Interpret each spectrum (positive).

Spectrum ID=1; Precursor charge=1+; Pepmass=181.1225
181.1226		100 "precursor"
163.1118		15 "C11H15O+ loss of H2O"
153.1275		1 "C10H17O+ loss of CO"
145.1013		3 "C11H13+ loss of 2 H2O"
139.9879		1
139.0754		4 "C8H11O2+ loss of C3H6"
137.1328		1 "C10H17+ loss of CO2"
135.1170		15 "C10H15+ loss of CH2O2"
125.0600		1 "C7H9O2+ loss of C4H8"
123.0808		1 "C8H11O+ loss of C3H6O"
121.1015		3 "C9H13+ loss of C2H4O2"
121.0653		1
116.9723		1
109.1016		1 "C8H13+ loss of C3H4O2"
107.0860		5 "C8H11+ loss of C3H6O2"
95.0861		3 "C7H11+ loss of C4H6O2"
93.0704		1 "C7H9+ loss of C4H8O2"
81.0705		1 "C6H9+"
[M+H]+, C11H16O2, CC1(C)CCCC2(C)OC(=O)C=C12, Dihydroactinidiolide [level 2]. Compound class: Benzofurans. Retention time: 597 s.

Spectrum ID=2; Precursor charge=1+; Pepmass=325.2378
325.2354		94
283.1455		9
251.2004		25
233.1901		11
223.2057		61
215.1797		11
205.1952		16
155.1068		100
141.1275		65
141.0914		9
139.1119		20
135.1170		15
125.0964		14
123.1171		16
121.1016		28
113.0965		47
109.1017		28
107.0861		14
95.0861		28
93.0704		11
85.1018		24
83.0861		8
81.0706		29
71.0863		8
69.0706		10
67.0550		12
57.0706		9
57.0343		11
No annotation. Retention time: 578 s.

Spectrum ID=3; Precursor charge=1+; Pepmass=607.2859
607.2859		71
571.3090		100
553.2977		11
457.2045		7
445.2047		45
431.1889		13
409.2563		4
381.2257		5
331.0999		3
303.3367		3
Unassigned. Retention time: 598 s.

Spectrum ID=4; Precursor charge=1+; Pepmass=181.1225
181.1225		100 "precursor"
163.1118		16 "C11H15O+ loss of H2O"
153.1275		1 "C10H17O+ loss of CO"
145.1013		3 "C11H13+ loss of 2 H2O"
139.0754		4 "C8H11O2+ loss of C3H6"
137.1326		1 "C10H17+ loss of CO2"
135.1170		16 "C10H15+ loss of CH2O2"
125.0600		1 "C7H9O2+ loss of C4H8"
123.0808		1 "C8H11O+ loss of C3H6O"
121.1015		4 "C9H13+ loss of C2H4O2"
116.9722		1
109.1016		1 "C8H13+ loss of C3H4O2"
107.0859		5 "C8H11+ loss of C3H6O2"
95.0861		3 "C7H11+ loss of C4H6O2"
93.0704		2 "C7H9+ loss of C4H8O2"
81.0705		2 "C6H9+"
Putatively Dihydroactinidiolide (C11H16O2, [M+H]+): CC1(C)CCCC2(C)OC(=O)C=C12. Retention time: 590 s.

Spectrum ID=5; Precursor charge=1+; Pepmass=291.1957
291.1956		100 "precursor"
273.2040		5
273.1850		21 "C18H25O2+ loss of H2O"
273.1480		2
263.2002		3
255.1744		2 "C18H23O+ loss of 2 H2O"
245.2095		3
245.1905		4 "C17H25O+ loss of CH2O2"
175.1121		4
163.1118		4 "C11H15O+"
161.0965		2 "C11H13O+"
157.1016		2 "C12H13+"
149.0963		5 "C10H13O+"
147.0806		3 "C10H11O+"
145.1014		4 "C11H13+"
137.0962		3 "C9H13O+"
135.0806		3 "C9H11O+"
131.0859		3 "C10H11+"
123.0808		3 "C8H11O+"
121.1013		2 "C9H13+"
121.0649		2 "C8H9O+"
119.0859		3 "C9H11+"
109.1017		2 "C8H13+"
107.0860		3 "C8H11+"
105.0703		2 "C8H9+"
93.0705		3 "C7H9+"
81.0705		3 "C6H9+"
67.0549		2 "C5H7+"
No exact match. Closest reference: FA 18:2;O3 ([M+H-2H2O]+ 293.2111), shifted by -2.0157 (-H2). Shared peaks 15, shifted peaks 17. Ion formula C18H27O3+. Treat the relationship as a lead only. Retention time: 588 s.

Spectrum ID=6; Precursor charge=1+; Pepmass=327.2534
327.2516		100 "precursor"
303.3369		13
271.2268		42
235.2052		10
225.2208		12
219.1286		11
217.1952		21 "C16H25+"
137.1322		10 "C10H17+"
135.1166		11 "C10H15+"
133.1011		9 "C10H13+"
127.1117		8
123.1169		13 "C9H15+"
121.1014		12 "C9H13+"
113.0965		17
111.1171		11 "C8H15+"
109.1017		23 "C8H13+"
107.0858		8 "C8H11+"
99.0810		18 "C6H11O+"
97.1017		21 "C7H13+"
95.0861		29 "C7H11+"
85.1017		13 "C6H13+"
83.0863		14 "C6H11+"
81.0706		30 "C6H9+"
71.0862		14 "C5H11+"
69.0706		16 "C5H9+"
67.0549		11 "C5H7+"
57.0706		10 "C4H9+"
57.0342		8 "C3H5O+"
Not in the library, but it fragments like MG 18:1 offset by -30.0470 = -C2H6. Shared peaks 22, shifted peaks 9. Ion C19H35O4+, neutral C19H34O4. The scaffold is a hypothesis. Retention time: 600 s.

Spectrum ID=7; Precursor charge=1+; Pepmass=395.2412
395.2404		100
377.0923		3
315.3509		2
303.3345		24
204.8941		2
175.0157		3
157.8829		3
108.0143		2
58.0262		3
Not annotated. Retention time: 576 s.

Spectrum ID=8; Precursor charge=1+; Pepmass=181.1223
181.1223		100 "precursor"
163.1117		15 "C11H15O+ loss of H2O"
153.1273		1 "C10H17O+ loss of CO"
145.1011		4 "C11H13+ loss of 2 H2O"
139.0753		4 "C8H11O2+ loss of C3H6"
137.1326		1 "C10H17+ loss of CO2"
135.1169		16 "C10H15+ loss of CH2O2"
125.0598		1 "C7H9O2+ loss of C4H8"
123.0806		1 "C8H11O+ loss of C3H6O"
121.1014		4 "C9H13+ loss of C2H4O2"
121.0651		1
119.0856		1 "C9H11+ loss of C2H6O2"
109.1015		1 "C8H13+ loss of C3H4O2"
107.0859		5 "C8H11+ loss of C3H6O2"
95.0860		3 "C7H11+ loss of C4H6O2"
93.0704		2 "C7H9+ loss of C4H8O2"
81.0704		1 "C6H9+"
Putatively Dihydroactinidiolide (C11H16O2, [M+H]+): CC1(C)CCCC2(C)OC(=O)C=C12. Class: Benzofurans. Retention time: 583 s.

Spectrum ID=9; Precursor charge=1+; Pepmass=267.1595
267.1591		100 "precursor"
249.2330		10
249.1853		28
249.1635		8
249.1490		53 "C15H21O3+ loss of H2O"
249.1269		7
239.1434		8
239.1071		7
229.1250		6
225.1278		10
219.0621		6
211.1115		5
193.0862		25 "C11H13O3+ loss of C4H10O"
185.1337		6 "C14H17+ loss of CH6O4"
179.0865		5 "C14H11+ loss of CH12O4"
165.1275		91 "C11H17O+"
147.1171		11 "C11H15+"
147.0806		6 "C10H11O+"
123.0806		7 "C8H11O+"
121.1016		7 "C9H13+"
109.0653		7 "C7H9O+"
107.0861		9 "C8H11+"
105.0704		6 "C8H9+"
103.0395		31 "C4H7O3+"
95.0497		12 "C6H7O+"
93.0708		5 "C7H9+"
81.0706		8 "C6H9+"
77.9174		6
The ion is C15H23O4+. Estimated probability 0.99. Retention time: 598 s.

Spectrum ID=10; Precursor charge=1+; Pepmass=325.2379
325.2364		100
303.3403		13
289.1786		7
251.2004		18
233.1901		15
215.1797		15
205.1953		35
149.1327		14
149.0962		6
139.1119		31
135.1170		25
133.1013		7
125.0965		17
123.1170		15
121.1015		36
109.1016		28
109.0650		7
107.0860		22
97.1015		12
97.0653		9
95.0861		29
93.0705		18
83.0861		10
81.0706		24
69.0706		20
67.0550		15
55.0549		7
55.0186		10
No annotation. Retention time: 588 s.

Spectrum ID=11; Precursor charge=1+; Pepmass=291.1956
291.1953		100 "precursor"
273.1848		19 "C18H25O2+ loss of H2O"
268.0026		3
255.1741		3
217.1588		6 "C15H21O+ loss of C3H6O2"
199.1480		2 "C15H19+ loss of C3H8O3"
175.1118		3 "C12H15O+"
171.1166		2 "C13H15+"
163.1116		3 "C11H15O+"
161.0961		4 "C11H13O+"
157.1007		2
149.0962		11 "C10H13O+"
147.0804		4 "C10H11O+"
145.1012		4 "C11H13+"
143.0856		2 "C11H11+"
135.0806		3 "C9H11O+"
133.1015		2 "C10H13+"
131.0857		4 "C10H11+"
123.0807		2 "C8H11O+"
121.1013		2 "C9H13+"
119.0859		2 "C9H11+"
117.0702		2 "C9H9+"
107.0857		2 "C8H11+"
105.0703		2 "C8H9+"
95.0859		2 "C7H11+"
95.0496		2 "C6H7O+"
93.0705		2 "C7H9+"
81.0705		3 "C6H9+"
The ion is C18H27O3+. Estimated probability 1.00. Retention time: 574 s.

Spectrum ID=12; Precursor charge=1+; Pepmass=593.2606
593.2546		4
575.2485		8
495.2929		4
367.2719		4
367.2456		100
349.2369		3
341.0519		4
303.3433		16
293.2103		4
No confident match or formula. Retention time: 593 s.

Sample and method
Listed for the study as a whole: Synechococcus, environmental samples
Mass spectrometer: Orbitrap QExactive HF
Preparation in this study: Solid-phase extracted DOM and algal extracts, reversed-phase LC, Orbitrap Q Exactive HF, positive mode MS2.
Material: algal extract
Project: DOM Interlab-LCMS 2021 - lab15
